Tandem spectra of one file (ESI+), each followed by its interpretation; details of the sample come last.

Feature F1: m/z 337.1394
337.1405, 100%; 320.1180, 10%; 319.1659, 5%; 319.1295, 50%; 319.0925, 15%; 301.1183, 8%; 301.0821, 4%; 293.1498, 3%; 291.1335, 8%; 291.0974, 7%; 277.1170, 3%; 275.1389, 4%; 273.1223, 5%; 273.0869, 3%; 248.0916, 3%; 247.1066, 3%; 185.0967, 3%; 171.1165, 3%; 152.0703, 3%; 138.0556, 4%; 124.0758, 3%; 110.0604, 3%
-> Tentative composition C16H21N2O6+. RT = 96 s.
Peak formulas, by exact mass: 110.0604: C6H8NO+; 124.0758: C7H10NO+; 138.0556: C7H8NO2+; 152.0703: C8H10NO2+; 171.1165: C13H15+; 185.0967: C13H13O+; 248.0916: C13H14NO4+; 273.0869: C14H13N2O4+; 275.1389: C15H19N2O3+; 291.0974: C14H15N2O5+; 291.1335: C15H19N2O4+; 293.1498: C15H21N2O4+; 301.1183: C16H17N2O4+; 319.1295: C16H19N2O5+; 337.1405: precursor

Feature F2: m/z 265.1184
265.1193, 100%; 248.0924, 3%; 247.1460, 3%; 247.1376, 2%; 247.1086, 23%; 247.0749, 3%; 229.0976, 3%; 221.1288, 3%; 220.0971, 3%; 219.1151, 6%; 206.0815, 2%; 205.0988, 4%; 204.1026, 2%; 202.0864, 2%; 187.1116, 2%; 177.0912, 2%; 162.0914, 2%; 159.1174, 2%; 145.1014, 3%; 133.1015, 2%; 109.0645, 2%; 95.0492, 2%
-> Ion formula C13H17N2O4+; adduct and structure open. RT = 97 s.
Peak formulas, by exact mass: 95.0492: C6H7O+; 109.0645: C7H9O+; 133.1015: C10H13+; 145.1014: C11H13+; 159.1174: C12H15+; 162.0914: C10H12NO+; 177.0912: C11H13O2+; 202.0864: C12H12NO2+; 204.1026: C12H14NO2+; 206.0815: C11H12NO3+; 220.0971: C12H14NO3+; 221.1288: C12H17N2O2+; 229.0976: C13H13N2O2+; 247.1086: C13H15N2O3+; 248.0924: C13H14NO4+; 265.1193: precursor

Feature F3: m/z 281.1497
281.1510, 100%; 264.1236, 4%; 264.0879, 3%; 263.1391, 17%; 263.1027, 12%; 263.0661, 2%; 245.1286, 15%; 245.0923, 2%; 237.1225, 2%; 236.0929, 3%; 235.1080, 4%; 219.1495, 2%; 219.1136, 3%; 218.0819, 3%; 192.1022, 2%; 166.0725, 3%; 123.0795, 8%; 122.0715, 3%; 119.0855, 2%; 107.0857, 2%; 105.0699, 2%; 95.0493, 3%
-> Ion formula C14H21N2O4+; adduct and structure open. RT = 98 s.
Peak formulas, by exact mass: 95.0493: C6H7O+; 105.0699: C8H9+; 107.0857: C8H11+; 119.0855: C9H11+; 192.1022: C11H14NO2+; 218.0819: C12H12NO3+; 219.1136: C12H15N2O2+; 219.1495: C13H19N2O+; 235.1080: C12H15N2O3+; 237.1225: C12H17N2O3+; 245.1286: C14H17N2O2+; 263.1391: C14H19N2O3+; 264.1236: C14H18NO4+; 281.1510: precursor

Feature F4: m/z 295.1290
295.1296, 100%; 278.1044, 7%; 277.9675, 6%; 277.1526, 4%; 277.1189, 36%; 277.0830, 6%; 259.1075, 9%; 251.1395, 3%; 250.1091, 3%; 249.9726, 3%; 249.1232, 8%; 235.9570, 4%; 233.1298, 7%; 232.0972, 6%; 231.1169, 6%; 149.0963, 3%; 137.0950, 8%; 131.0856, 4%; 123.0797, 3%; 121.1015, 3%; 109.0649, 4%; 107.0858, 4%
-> Ion formula C14H19N2O5+; adduct and structure open. RT = 100 s.
Peak formulas, by exact mass: 107.0858: C8H11+; 109.0649: C7H9O+; 121.1015: C9H13+; 123.0797: C8H11O+; 131.0856: C10H11+; 149.0963: C10H13O+; 232.0972: C13H14NO3+; 249.1232: C13H17N2O3+; 251.1395: C13H19N2O3+; 259.1075: C14H15N2O3+; 277.1189: C14H17N2O4+; 295.1296: precursor

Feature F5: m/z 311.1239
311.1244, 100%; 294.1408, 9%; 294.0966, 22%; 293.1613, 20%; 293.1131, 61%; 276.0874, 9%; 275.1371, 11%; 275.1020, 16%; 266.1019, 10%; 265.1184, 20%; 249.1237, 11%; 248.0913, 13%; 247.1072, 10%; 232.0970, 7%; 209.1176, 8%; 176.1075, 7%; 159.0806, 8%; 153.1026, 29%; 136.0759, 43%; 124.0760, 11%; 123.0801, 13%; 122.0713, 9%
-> Likely formula C14H18N2O6 ([M+H]+, ion C14H19N2O6+). RT = 100 s.
Peak formulas, by exact mass: 123.0801: C8H11O+; 124.0760: C7H10NO+; 136.0759: C8H10NO+; 153.1026: C8H13N2O+; 159.0806: C11H11O+; 176.1075: C11H14NO+; 209.1176: C12H17O3+; 232.0970: C13H14NO3+; 247.1072: C13H15N2O3+; 248.0913: C13H14NO4+; 249.1237: C13H17N2O3+; 265.1184: C13H17N2O4+; 266.1019: C13H16NO5+; 275.1020: C14H15N2O4+; 276.0874: C14H14NO5+; 293.1131: C14H17N2O5+; 294.0966: C14H16NO6+; 311.1244: precursor

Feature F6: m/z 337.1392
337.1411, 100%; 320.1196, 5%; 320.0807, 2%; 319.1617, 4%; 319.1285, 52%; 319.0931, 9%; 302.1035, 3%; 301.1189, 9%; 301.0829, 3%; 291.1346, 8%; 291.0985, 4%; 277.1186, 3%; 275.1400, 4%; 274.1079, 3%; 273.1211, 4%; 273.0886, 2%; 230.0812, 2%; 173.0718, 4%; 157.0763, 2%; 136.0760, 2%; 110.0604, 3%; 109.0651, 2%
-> Likely formula C16H20N2O6 ([M+H]+, ion C16H21N2O6+). RT = 102 s.
Peak formulas, by exact mass: 109.0651: C7H9O+; 110.0604: C6H8NO+; 136.0760: C8H10NO+; 157.0763: C10H9N2+; 173.0718: C10H9N2O+; 230.0812: C13H12NO3+; 274.1079: C15H16NO4+; 275.1400: C15H19N2O3+; 277.1186: C14H17N2O4+; 291.0985: C14H15N2O5+; 291.1346: C15H19N2O4+; 301.1189: C16H17N2O4+; 319.1285: C16H19N2O5+; 337.1411: precursor

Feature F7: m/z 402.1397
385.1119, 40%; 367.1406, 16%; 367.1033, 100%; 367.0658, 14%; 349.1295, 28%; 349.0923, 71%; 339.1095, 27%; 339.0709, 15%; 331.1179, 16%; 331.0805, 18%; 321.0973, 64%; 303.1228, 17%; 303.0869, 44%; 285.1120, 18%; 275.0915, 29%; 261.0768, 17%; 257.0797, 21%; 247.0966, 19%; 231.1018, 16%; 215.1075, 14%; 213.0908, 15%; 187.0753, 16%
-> Likely formula C17H20O10 ([M+NH4]+, ion C17H24NO10+). RT = 103 s.
Peak formulas, by exact mass: 187.0753: C12H11O2+; 213.0908: C14H13O2+; 215.1075: C14H15O2+; 231.1018: C14H15O3+; 247.0966: C14H15O4+; 261.0768: C14H13O5+; 275.0915: C15H15O5+; 303.0869: C16H15O6+; 321.0973: C16H17O7+; 331.0805: C17H15O7+; 339.0709: C15H15O9+; 349.0923: C17H17O8+; 367.1033: C17H19O9+; 385.1119: C17H21O10+

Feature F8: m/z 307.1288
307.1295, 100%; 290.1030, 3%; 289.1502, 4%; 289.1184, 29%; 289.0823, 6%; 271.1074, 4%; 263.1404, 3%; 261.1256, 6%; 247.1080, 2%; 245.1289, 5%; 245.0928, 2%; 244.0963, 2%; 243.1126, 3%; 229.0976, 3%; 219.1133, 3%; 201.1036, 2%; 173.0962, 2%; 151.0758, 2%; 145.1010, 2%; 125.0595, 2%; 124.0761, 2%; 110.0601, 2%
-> Ion formula C15H19N2O5+; adduct and structure open. RT = 103 s.
Peak formulas, by exact mass: 110.0601: C6H8NO+; 124.0761: C7H10NO+; 125.0595: C7H9O2+; 145.1010: C11H13+; 151.0758: C9H11O2+; 173.0962: C12H13O+; 219.1133: C12H15N2O2+; 229.0976: C13H13N2O2+; 243.1126: C14H15N2O2+; 244.0963: C14H14NO3+; 245.0928: C13H13N2O3+; 245.1289: C14H17N2O2+; 247.1080: C13H15N2O3+; 271.1074: C15H15N2O3+; 289.1184: C15H17N2O4+; 290.1030: C15H16NO5+; 307.1295: precursor

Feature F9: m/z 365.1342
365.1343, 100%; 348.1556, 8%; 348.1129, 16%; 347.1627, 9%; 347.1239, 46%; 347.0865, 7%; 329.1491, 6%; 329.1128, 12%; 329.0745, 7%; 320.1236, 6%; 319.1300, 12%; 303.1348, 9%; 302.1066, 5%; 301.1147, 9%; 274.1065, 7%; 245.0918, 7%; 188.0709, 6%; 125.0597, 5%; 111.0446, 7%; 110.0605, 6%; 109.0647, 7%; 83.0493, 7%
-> Ion formula C17H21N2O7+; adduct and structure open. RT = 105 s.
Peak formulas, by exact mass: 83.0493: C5H7O+; 109.0647: C7H9O+; 110.0605: C6H8NO+; 111.0446: C6H7O2+; 125.0597: C7H9O2+; 188.0709: C11H10NO2+; 245.0918: C13H13N2O3+; 274.1065: C15H16NO4+; 303.1348: C16H19N2O4+; 319.1300: C16H19N2O5+; 329.1128: C17H17N2O5+; 347.1239: C17H19N2O6+; 365.1343: precursor

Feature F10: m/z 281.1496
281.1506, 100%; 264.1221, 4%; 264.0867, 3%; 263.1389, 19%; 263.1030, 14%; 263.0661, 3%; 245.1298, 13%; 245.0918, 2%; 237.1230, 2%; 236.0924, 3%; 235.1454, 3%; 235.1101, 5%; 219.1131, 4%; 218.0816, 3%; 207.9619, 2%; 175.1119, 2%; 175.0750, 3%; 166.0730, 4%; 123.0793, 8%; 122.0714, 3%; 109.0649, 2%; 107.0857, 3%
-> Ion formula C14H21N2O4+; adduct and structure open. RT = 105 s.
Peak formulas, by exact mass: 107.0857: C8H11+; 109.0649: C7H9O+; 166.0730: C8H10N2O2+•; 175.0750: C11H11O2+; 175.1119: C12H15O+; 218.0816: C12H12NO3+; 219.1131: C12H15N2O2+; 236.0924: C12H14NO4+; 237.1230: C12H17N2O3+; 263.1389: C14H19N2O3+; 264.1221: C14H18NO4+; 281.1506: precursor

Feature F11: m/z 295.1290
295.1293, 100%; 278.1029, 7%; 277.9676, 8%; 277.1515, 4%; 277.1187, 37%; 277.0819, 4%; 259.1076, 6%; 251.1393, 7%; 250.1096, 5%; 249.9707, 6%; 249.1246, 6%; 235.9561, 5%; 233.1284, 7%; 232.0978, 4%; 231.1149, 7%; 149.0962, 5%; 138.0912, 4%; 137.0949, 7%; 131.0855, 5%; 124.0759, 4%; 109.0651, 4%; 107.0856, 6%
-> Ion formula C14H19N2O5+; adduct and structure open. RT = 105 s.
Peak formulas, by exact mass: 107.0856: C8H11+; 109.0651: C7H9O+; 124.0759: C7H10NO+; 131.0855: C10H11+; 138.0912: C8H12NO+; 149.0962: C10H13O+; 232.0978: C13H14NO3+; 233.1284: C13H17N2O2+; 251.1393: C13H19N2O3+; 259.1076: C14H15N2O3+; 277.1187: C14H17N2O4+; 278.1029: C14H16NO5+; 295.1293: precursor

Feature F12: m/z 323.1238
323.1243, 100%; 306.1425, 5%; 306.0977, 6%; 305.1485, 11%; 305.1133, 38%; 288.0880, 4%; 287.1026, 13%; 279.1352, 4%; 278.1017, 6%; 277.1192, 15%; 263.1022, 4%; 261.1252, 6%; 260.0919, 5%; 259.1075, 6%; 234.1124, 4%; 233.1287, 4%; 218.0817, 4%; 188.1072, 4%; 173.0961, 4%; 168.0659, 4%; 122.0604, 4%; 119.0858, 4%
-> Ion formula C15H19N2O6+; adduct and structure open. RT = 106 s.
Peak formulas, by exact mass: 119.0858: C9H11+; 122.0604: C7H8NO+; 168.0659: C8H10NO3+; 173.0961: C12H13O+; 188.1072: C12H14NO+; 218.0817: C12H12NO3+; 233.1287: C13H17N2O2+; 234.1124: C13H16NO3+; 259.1075: C14H15N2O3+; 260.0919: C14H14NO4+; 263.1022: C13H15N2O4+; 277.1192: C14H17N2O4+; 278.1017: C14H16NO5+; 287.1026: C15H15N2O4+; 305.1133: C15H17N2O5+; 306.0977: C15H16NO6+; 323.1243: precursor

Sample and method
Source given for the study: environmental samples
Mass spectrometer: Q Exactive
Study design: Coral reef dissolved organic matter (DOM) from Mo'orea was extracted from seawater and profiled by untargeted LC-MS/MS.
Method: Q Exactive LC-MS/MS, PPL extract
Material: seawater DOM (PPL extract)
Setting: coral reef, Mo'orea
Project: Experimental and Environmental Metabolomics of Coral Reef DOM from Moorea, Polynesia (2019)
